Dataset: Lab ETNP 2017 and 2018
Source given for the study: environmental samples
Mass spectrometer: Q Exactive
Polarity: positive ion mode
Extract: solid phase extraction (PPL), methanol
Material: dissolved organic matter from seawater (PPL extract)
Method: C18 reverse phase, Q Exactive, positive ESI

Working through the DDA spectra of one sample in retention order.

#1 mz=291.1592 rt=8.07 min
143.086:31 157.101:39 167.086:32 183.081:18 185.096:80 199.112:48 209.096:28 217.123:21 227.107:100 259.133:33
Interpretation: The ion is C17H23O4+. Confidence 1.00.

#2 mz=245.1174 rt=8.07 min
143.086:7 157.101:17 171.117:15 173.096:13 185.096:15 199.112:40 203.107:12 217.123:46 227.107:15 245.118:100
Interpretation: The ion is C15H17O3+. Confidence 1.00.

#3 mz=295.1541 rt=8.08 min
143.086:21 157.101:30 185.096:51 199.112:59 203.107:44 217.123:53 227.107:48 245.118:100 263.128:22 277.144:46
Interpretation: C16H23O5+; most likely C16H22O5 as [M+H]+. No structure assigned. Confidence 0.87.
Chance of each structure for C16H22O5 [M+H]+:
  C=C1C(=O)OC2C1CCC(C)=C(CCC(=O)OC)C2(C)O 0.05
  C=C1C(=O)OC2C1CCC(C)C1(O)C(OC)CC(=O)C21C 0.05
  not listed 0.90

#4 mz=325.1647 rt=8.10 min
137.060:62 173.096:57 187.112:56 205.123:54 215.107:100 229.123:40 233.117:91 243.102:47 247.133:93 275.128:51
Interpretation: C17H25O6+; most likely C17H24O6 as [M+H]+. No structure assigned. Confidence 0.88.

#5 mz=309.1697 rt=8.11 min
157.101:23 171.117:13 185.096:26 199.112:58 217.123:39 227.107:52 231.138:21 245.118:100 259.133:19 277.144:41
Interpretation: The ion is C17H25O5+. Confidence 1.00.

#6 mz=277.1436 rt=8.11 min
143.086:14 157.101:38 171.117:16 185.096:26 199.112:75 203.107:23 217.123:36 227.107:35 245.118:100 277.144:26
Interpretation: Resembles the [M+H]+ spectrum of Psilostachyin B (C=C1C(=O)OC2C1CCC(C)=C1CCC(=O)OC12C, m/z 263.1278); the precursor differs by +CH2. Ion C16H21O4+, neutral C16H20O4. The formula is firmer than the structure. Possibly an in-source product of 3.

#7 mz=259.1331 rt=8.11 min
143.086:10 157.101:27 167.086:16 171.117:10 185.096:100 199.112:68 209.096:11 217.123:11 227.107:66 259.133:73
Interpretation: The ion is C16H19O3+. Confidence 1.00.

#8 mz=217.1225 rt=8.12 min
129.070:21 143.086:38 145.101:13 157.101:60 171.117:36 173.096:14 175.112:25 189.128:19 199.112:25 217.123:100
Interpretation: The ion is C14H17O2+. Confidence 1.00.

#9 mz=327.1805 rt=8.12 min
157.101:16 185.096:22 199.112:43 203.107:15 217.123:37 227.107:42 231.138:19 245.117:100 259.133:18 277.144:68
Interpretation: The ion is C17H27O6+. Confidence 1.00.

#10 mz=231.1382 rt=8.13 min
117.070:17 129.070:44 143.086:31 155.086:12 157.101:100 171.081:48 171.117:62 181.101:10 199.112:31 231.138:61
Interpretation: The ion is C15H19O2+. Confidence 1.00.

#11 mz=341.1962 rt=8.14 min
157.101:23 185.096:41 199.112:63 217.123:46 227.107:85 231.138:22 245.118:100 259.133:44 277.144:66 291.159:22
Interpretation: C18H29O6+; most likely C18H28O6 as [M+H]+. No structure assigned. Confidence 0.98.

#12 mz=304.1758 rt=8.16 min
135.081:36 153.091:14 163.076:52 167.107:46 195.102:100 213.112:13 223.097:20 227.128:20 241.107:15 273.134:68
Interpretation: The ion is C14H26NO6+. Confidence 1.00.

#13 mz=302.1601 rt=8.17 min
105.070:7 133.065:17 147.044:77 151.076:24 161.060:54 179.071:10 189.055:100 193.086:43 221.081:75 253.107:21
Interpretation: C14H24NO6+; most likely C14H20O6 as [M+NH4]+. No structure assigned. Confidence 0.99.

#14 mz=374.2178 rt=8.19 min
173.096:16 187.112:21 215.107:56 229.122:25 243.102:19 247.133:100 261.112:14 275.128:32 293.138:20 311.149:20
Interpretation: C18H32NO7+; most likely C18H28O7 as [M+NH4]+. No structure assigned. Confidence 0.97.

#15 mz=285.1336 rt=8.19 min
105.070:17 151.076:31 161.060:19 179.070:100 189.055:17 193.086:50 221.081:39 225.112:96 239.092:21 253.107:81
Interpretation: C14H21O6+; most likely C14H20O6 as [M+H]+. No structure assigned. Confidence 0.99.

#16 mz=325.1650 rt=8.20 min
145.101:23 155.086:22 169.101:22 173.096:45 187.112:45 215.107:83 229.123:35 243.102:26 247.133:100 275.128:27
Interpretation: C17H25O6+; most likely C17H24O6 as [M+H]+. No structure assigned. Confidence 0.90.

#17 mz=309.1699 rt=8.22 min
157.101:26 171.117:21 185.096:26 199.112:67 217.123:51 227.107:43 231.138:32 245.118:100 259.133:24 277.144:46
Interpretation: The ion is C17H25O5+. Confidence 1.00.

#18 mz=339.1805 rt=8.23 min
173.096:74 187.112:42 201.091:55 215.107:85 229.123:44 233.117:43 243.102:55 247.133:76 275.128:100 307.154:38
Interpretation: C18H27O6+; most likely C18H26O6 as [M+H]+. No structure assigned. Confidence 0.90.

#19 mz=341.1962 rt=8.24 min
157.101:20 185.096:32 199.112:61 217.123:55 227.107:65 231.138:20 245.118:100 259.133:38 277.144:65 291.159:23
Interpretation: C18H29O6+; most likely C18H28O6 as [M+H]+. No structure assigned. Confidence 0.98.

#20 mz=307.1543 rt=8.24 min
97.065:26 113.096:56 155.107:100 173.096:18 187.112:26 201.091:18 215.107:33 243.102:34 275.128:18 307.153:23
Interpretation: The ion is C17H23O5+. Confidence 0.99.
